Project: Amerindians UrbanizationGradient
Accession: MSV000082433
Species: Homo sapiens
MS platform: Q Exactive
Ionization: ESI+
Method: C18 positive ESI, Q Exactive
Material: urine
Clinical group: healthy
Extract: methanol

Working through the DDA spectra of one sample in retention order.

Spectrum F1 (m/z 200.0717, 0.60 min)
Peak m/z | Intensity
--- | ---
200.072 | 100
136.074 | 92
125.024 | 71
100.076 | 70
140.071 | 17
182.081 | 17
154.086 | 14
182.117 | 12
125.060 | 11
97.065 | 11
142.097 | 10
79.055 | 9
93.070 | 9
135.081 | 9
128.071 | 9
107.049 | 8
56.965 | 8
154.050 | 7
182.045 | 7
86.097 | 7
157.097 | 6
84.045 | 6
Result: Ion C7H15NNaO2S+, likely [M+Na]+ of C7H15NO2S; structure open. This ion alone may not settle the call. Confidence 0.90.
Assigned peaks: 200.072: precursor; 136.074: C6H11NNaO+ loss of CH4OS; 128.071: C6H10NO2+ loss of CH5NaS; 107.049: C7H7O+ loss of H8NNaOS; 100.076: C5H10NO+ loss of C2H5NaOS; 97.065: C6H9O+ loss of CH6NNaOS; 93.070: C7H9+ loss of H6NNaO2S; 86.097: C5H12N+ loss of C2H3NaO2S; 84.045: C4H6NO+ loss of C3H9NaOS; 79.055: C6H7+ loss of CH8NNaO2S

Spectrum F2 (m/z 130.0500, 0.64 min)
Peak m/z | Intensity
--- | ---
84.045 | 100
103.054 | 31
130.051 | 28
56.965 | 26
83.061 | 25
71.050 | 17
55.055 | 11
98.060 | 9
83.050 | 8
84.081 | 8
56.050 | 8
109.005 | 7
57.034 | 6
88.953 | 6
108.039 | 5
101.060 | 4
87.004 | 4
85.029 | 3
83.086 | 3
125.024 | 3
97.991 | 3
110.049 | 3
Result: The ion is C5H8NO3+. Confidence 1.00.
Chance of each structure: glutamic acid, NC(CCC(=O)O)C(=O)O as [M+H-H2O]+ (0.22); Pyroglutamic acid, O=C1CCC(C(=O)O)N1 as [M+H]+ (0.07); none of these (0.71)
Assigned peaks: 130.051: precursor; 84.045: C4H6NO+ loss of CH2O2; 71.050: C4H7O+ loss of CHNO2; 57.034: C3H5O+ loss of C2H3NO2; 56.050: C3H6N+ loss of C2H2O3; 55.055: C4H7+ loss of CHNO3

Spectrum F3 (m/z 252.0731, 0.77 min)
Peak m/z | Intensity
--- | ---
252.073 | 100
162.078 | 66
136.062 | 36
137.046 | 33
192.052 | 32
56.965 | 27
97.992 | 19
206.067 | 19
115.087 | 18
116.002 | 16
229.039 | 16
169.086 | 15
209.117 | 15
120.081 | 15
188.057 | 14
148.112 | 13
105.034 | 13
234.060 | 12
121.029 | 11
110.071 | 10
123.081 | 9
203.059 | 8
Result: Ion C9H10N5O4+, likely [M+H]+ of C9H9N5O4; structure open. Class: Carboxylic acids and derivatives. Confidence 0.96.
Chance of each structure for C9H9N5O4 [M+H]+: 2-(9H-purin-6-ylamino)butanedioic acid, O=C(O)CC(Nc1ncnc2[nH]cnc12)C(=O)O (0.45); O=C(O)CC(N=c1ncnc2[nH][nH]cc1-2)C(=O)O (in silico) (0.03); none of these (0.52)
Assigned peaks: 252.073: precursor; 206.067: C8H8N5O2+ loss of CH2O2; 192.052: C7H6N5O2+ loss of C2H4O2; 188.057: C8H6N5O+ loss of CH2O2 + H2O; 162.078: C7H8N5+ loss of C2H2O4; 137.046: C5H5N4O+ loss of C4H5NO3; 136.062: C5H6N5+ loss of C4H4O4; 110.071: C5H8N3+ loss of C4H2N2O4
